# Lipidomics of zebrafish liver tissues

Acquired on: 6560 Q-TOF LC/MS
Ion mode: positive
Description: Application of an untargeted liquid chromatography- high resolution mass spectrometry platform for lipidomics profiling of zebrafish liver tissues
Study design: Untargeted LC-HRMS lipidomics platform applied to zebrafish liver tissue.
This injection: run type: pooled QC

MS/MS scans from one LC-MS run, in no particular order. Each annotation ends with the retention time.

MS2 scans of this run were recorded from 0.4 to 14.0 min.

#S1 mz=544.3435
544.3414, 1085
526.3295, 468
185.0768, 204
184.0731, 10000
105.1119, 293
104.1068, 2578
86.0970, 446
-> Fragments are those of a lysophosphatidylcholine. Mass fits LPC 20:4, C28H50NO7P, as [M+H]+. RT 198 s.
Assigned peaks: 544.3414 C28H51NO7P+ precursor; 526.3295 C28H49NO6P+ (loss of H2O); 184.0731 C5H15NO4P+; 104.1068 C5H14NO+; 86.0970 C5H12N+

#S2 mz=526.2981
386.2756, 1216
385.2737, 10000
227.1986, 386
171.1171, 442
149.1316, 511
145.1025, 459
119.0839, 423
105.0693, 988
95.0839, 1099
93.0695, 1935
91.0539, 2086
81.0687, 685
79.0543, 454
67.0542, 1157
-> Level 3: LPE 22:6 | C27H44NO7P | [M+H]+. Double-bond position and branching are not determined. RT 197 s.
Assigned peaks: 385.2737 C25H37O3+; 171.1171 C13H15+; 149.1316 C11H17+; 105.0693 C8H9+; 93.0695 C7H9+; 91.0539 C7H7+; 79.0543 C6H7+; 67.0542 C5H7+

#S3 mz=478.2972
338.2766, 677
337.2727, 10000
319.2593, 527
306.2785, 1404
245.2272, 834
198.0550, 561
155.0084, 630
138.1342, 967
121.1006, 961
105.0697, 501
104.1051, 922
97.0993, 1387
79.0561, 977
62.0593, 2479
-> [M+H]+ of LPE 18:2, C23H44NO7P (rule-based lipid annotation). RT 206 s.
Assigned peaks: 337.2727 C21H37O3+; 306.2785 C20H36NO+; 198.0550 C12H8NO2+; 121.1006 C9H13+; 105.0697 C8H9+; 62.0593 C2H8NO+

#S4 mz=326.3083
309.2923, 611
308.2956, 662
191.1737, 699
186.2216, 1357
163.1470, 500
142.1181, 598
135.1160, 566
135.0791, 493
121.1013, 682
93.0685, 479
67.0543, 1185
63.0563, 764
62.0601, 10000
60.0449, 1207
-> Fragments are those of a N-acylethanolamine. Mass fits NAE 18:1, C20H39NO2, as [M+H]+. Double-bond position and branching are not determined. RT 247 s.
Assigned peaks: 186.2216 C12H28N+; 163.1470 C12H19+; 135.1160 C10H15+; 135.0791 C9H11O+; 121.1013 C9H13+; 67.0543 C5H7+; 62.0601 C2H8NO+; 60.0449 C2H6NO+

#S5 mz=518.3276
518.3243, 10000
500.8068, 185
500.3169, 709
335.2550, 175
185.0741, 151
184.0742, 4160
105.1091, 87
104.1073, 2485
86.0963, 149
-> Lipid: LPC 18:3 (C26H48NO7P, [M+H]+). RT 190 s.
Assigned peaks: 518.3243 C26H49NO7P+ precursor; 104.1073 C5H14NO+

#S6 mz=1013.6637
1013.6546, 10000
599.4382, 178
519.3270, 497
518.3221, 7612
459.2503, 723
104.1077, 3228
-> Ion formula C48H100N2NaO14P2+; adduct and structure open. RT 216 s.
Assigned peaks: 1013.6546 C48H100N2NaO14P2+ precursor; 104.1077 C5H14NO+

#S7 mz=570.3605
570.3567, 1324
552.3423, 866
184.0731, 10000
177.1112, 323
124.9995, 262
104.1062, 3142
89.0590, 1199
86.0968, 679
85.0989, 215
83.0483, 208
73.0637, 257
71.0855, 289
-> LPC 22:5, C30H52NO7P, [M+H]+; lysophosphatidylcholine by its class-specific fragments. Double-bond position and branching are not determined. RT 206 s.
Assigned peaks: 570.3567 C30H53NO7P+ precursor; 552.3423 C30H51NO6P+ (loss of H2O); 184.0731 C5H15NO4P+; 104.1062 C5H14NO+; 86.0968 C5H12N+

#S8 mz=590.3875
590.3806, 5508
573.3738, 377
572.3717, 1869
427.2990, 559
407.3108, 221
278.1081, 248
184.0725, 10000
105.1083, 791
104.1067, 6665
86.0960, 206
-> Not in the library, but it fragments like LPC 18:2 offset by +70.0419 = +C4H6O. That gives C30H56NO8P ([M+H]+). RT 225 s.
Assigned peaks: 590.3806 C30H57NO8P+ precursor; 184.0725 C5H15NO4P+; 104.1067 C5H14NO+; 86.0960 C5H12N+

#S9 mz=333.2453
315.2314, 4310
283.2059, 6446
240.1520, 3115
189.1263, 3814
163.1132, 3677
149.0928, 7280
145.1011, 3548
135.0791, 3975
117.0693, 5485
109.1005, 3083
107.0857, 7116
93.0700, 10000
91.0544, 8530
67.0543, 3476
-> Ion formula C21H33O3+; adduct and structure open. RT 205 s.
Ranked candidates for C21H32O3 [M+H]+: 25% 17alpha-hydroxypregnenolone, CC(=O)C1(O)CCC2C3CC=C4CC(O)CCC4(C)C3CCC21C; 12% Alfaxalone, CC(=O)C1CCC2C3CCC4CC(O)CCC4(C)C3C(=O)CC12C; 10% 5beta-dihydrodeoxycorticosterone, CC12CCC(=O)CC1CCC1C2CCC2(C)C(C(=O)CO)CCC12; 4% etienic acid methyl ester, COC(=O)C1CCC2C3CC=C4CC(O)CCC4(C)C3CCC12C; 49% not listed
Assigned peaks: 315.2314 C21H31O2+ (loss of H2O); 283.2059 C20H27O+ (loss of CH6O2); 189.1263 C13H17O+; 145.1011 C11H13+; 135.0791 C9H11O+; 117.0693 C9H9+; 109.1005 C8H13+; 107.0857 C8H11+; 93.0700 C7H9+; 91.0544 C7H7+; 67.0543 C5H7+

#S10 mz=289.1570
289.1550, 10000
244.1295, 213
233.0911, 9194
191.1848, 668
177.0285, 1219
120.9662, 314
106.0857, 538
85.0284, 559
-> C12H27NaO4P+; most likely C12H27O4P as [M+Na]+. No structure assigned. RT 186 s.
Ranked candidates for C12H27O4P [M+Na]+: 27% Triisobutyl phosphate, CC(C)COP(=O)(OCC(C)C)OCC(C)C; 6% Tributyl phosphate, CCCCOP(=O)(OCCCC)OCCCC; 67% not listed
Assigned peaks: 289.1550 C12H27NaO4P+ precursor; 233.0911 C8H19NaO4P+ (loss of C4H8); 177.0285 C4H11NaO4P+

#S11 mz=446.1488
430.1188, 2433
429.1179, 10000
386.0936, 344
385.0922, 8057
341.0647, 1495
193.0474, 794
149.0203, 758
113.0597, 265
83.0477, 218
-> C22H24NO9+; most likely C22H20O9 as [M+NH4]+. No structure assigned. RT 138 s.
Ranked candidates for C22H20O9 [M+NH4]+: 44% O=C1OCCOCCOC(=O)c2ccc(cc2)C(=O)OCCOC(=O)c2ccc1cc2; 25% O=C1OCCOCCOC(=O)c2cccc(c2)C(=O)OCCOC(=O)c2cccc1c2; 31% not listed
Assigned peaks: 429.1179 C22H21O9+ (loss of NH3); 341.0647 C18H13O7+

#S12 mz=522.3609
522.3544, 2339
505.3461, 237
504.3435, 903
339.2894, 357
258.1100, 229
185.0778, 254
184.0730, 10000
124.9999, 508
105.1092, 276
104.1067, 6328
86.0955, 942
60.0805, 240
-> Lipid: LPC 18:1 (C26H52NO7P, [M+H]+). RT 231 s.
Assigned peaks: 522.3544 C26H53NO7P+ precursor; 504.3435 C26H51NO6P+ (loss of H2O); 184.0730 C5H15NO4P+; 124.9999 C2H6O4P+; 104.1067 C5H14NO+; 86.0955 C5H12N+

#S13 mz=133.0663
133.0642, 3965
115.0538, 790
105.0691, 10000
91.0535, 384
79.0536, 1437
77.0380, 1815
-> Ion formula C9H9O+; adduct and structure open. RT 172 s.
Ranked candidates for C9H8O [M+H]+: 15% cinnamaldehyde, O=CC=Cc1ccccc1; 3% tetracyclo[3.3.0.02,4.03,6]oct-7-ene-5-carbaldehyde, O=CC12C3C=CC1C1C3C12; 82% not listed
Assigned peaks: 133.0642 C9H9O+ precursor; 115.0538 C9H7+ (loss of H2O); 105.0691 C8H9+ (loss of CO); 79.0536 C6H7+ (loss of C3H2O); 77.0380 C6H5+ (loss of C3H4O)

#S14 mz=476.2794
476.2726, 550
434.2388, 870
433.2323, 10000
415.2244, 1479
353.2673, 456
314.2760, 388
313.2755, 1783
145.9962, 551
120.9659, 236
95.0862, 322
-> [M+Na]+ of LPE 16:0, C21H44NO7P; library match, given at the level the spectrum supports. RT 220 s.
Assigned peaks: 476.2726 C21H44NNaO7P+ precursor; 433.2323 C19H39NaO7P+ (loss of C2H5N); 95.0862 C7H11+

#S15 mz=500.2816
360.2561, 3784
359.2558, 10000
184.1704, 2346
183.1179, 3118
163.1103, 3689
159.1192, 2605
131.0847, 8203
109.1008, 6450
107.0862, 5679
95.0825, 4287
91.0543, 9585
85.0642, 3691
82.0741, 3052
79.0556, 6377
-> Fragments are those of a lysophosphatidylethanolamine. Mass fits LPE 20:5, C25H42NO7P, as [M+H]+. RT 192 s.
Assigned peaks: 131.0847 C10H11+; 109.1008 C8H13+; 107.0862 C8H11+; 91.0543 C7H7+; 85.0642 C5H9O+

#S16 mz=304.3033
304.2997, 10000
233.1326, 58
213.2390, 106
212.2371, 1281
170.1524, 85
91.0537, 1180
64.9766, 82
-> Benzododecinium, CCCCCCCCCCCC[N+](C)(C)Cc1ccccc1 or a close isomer (C21H38N, [M]+). RT 179 s.
Ranked candidates for C21H38N [M]+: 95% Benzododecinium, CCCCCCCCCCCC[N+](C)(C)Cc1ccccc1; 5% not listed
Assigned peaks: 304.2997 C21H38N+ precursor; 212.2371 C14H30N+ (loss of C7H8); 91.0537 C7H7+

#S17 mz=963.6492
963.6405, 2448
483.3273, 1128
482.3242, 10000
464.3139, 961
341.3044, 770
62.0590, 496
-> Ion formula C46H97N2O14P2+; adduct and structure open. RT 256 s.
Assigned peaks: 963.6405 C46H97N2O14P2+ precursor; 341.3044 C21H41O3+; 62.0590 C2H8NO+

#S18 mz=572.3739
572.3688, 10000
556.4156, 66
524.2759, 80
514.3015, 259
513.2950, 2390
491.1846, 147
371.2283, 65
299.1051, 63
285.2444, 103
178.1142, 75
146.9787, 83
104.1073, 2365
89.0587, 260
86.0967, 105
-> C28H56NNaO7P+; most likely C28H56NO7P as [M+Na]+. No structure assigned. Class: Glycerophospholipids. RT 254 s.
Assigned peaks: 572.3688 C28H56NNaO7P+ precursor; 513.2950 C25H47NaO7P+ (loss of C3H9N); 104.1073 C5H14NO+; 86.0967 C5H12N+

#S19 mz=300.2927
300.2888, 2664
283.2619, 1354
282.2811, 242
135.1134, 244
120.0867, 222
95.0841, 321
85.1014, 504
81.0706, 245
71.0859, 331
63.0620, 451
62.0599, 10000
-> [M+H]+, C18H37NO2, CCCCCCCCCCCCCCCC(=O)NCCO, Palmitoylethanolamide [level 2] In shorthand, NAE 16:0. Branching and double-bond position are not determined by this spectrum. RT 241 s.
Assigned peaks: 300.2888 C18H38NO2+ precursor; 283.2619 C18H35O2+ (loss of NH3); 85.1014 C6H13+; 81.0706 C6H9+; 71.0859 C5H11+; 62.0599 C2H8NO+

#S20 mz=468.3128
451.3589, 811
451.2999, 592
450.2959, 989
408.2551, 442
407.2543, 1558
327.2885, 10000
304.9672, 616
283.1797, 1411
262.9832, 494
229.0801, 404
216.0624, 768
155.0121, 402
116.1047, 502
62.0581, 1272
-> [M+H]+ of LPE 17:0, C22H46NO7P (rule-based lipid annotation). RT 241 s.
Assigned peaks: 450.2959 C22H45NO6P+ (loss of H2O); 407.2543 C20H40O6P+ (loss of C2H7NO); 327.2885 C20H39O3+; 216.0624 C5H15NO6P+

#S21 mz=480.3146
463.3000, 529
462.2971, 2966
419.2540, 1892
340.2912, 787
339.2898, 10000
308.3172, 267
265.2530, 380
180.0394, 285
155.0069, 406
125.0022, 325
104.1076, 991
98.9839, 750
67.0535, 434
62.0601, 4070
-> Fragments are those of a lysophosphatidylethanolamine. Mass fits LPE 18:1, C23H46NO7P, as [M+H]+. RT 229 s.
Assigned peaks: 462.2971 C23H45NO6P+ (loss of H2O); 419.2540 C21H40O6P+ (loss of C2H7NO); 98.9839 H4O4P+; 67.0535 C5H7+; 62.0601 C2H8NO+

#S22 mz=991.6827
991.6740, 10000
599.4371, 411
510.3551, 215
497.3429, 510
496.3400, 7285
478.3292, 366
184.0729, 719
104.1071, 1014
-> Ion formula C48H101N2O14P2+; adduct and structure open. RT 217 s.
Assigned peaks: 991.6740 C48H101N2O14P2+ precursor; 599.4371 C29H64N2O8P+; 184.0729 C5H15NO4P+; 104.1071 C5H14NO+

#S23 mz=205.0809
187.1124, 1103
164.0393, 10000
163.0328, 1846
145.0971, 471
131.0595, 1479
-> C11H13N2S+; most likely C11H12N2S as [M+H]+. No structure assigned. RT 108 s.
Ranked candidates for C11H12N2S [M+H]+: 21% 6-methyl-2-prop-2-enylsulfanyl-1H-benzimidazole, C=CCSc1nc2ccc(C)cc2[nH]1; 79% not listed
Assigned peaks: 164.0393 C8H8N2S+•; 163.0328 C8H7N2S+ (loss of C3H6); 131.0595 C8H7N2+ (loss of C3H6S)

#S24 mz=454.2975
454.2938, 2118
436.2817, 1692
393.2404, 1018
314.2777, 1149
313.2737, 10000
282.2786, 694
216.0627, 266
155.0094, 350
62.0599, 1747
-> Level 3: LPE 16:0 | C21H44NO7P | [M+H]+. RT 219 s.
Assigned peaks: 454.2938 C21H45NO7P+ precursor; 436.2817 C21H43NO6P+ (loss of H2O); 313.2737 C19H37O3+; 282.2786 C18H36NO+; 62.0599 C2H8NO+

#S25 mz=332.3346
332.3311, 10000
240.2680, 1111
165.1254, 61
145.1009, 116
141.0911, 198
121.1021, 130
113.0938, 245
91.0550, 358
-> Ion formula C23H42N+; adduct and structure open. RT 197 s.
Assigned peaks: 332.3311 C23H42N+ precursor; 240.2680 C16H34N+ (loss of C7H8); 145.1009 C11H13+; 91.0550 C7H7+

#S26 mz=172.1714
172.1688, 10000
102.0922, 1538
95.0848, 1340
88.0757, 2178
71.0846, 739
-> C10H22NO+; most likely C10H21NO as [M+H]+. No structure assigned. RT 166 s.
Ranked candidates for C10H21NO [M+H]+: 30% Decanamide, CCCCCCCCCC(N)=O; 6% N-hexylbutanamide, CCCCCCNC(=O)CCC; 64% not listed
Assigned peaks: 172.1688 C10H22NO+ precursor; 95.0848 C7H11+ (loss of C3H11NO); 88.0757 C4H10NO+ (loss of C6H12); 71.0846 C5H11+

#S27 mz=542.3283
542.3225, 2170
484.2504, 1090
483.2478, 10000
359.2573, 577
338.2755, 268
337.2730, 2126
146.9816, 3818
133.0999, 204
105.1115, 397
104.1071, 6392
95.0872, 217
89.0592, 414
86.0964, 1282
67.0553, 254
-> C26H50NNaO7P+; most likely C26H50NO7P as [M+Na]+. No structure assigned. RT 201 s.
Assigned peaks: 542.3225 C26H50NNaO7P+ precursor; 483.2478 C23H41NaO7P+ (loss of C3H9N); 359.2573 C23H35O3+; 337.2730 C21H37O3+; 146.9816 C2H5NaO4P+; 104.1071 C5H14NO+; 86.0964 C5H12N+

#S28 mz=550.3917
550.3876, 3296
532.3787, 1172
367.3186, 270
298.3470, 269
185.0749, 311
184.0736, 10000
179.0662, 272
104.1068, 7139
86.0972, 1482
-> [M+H]+ of LPC 20:1, C28H56NO7P (rule-based lipid annotation). RT 252 s.
Assigned peaks: 550.3876 C28H57NO7P+ precursor; 184.0736 C5H15NO4P+; 104.1068 C5H14NO+; 86.0972 C5H12N+
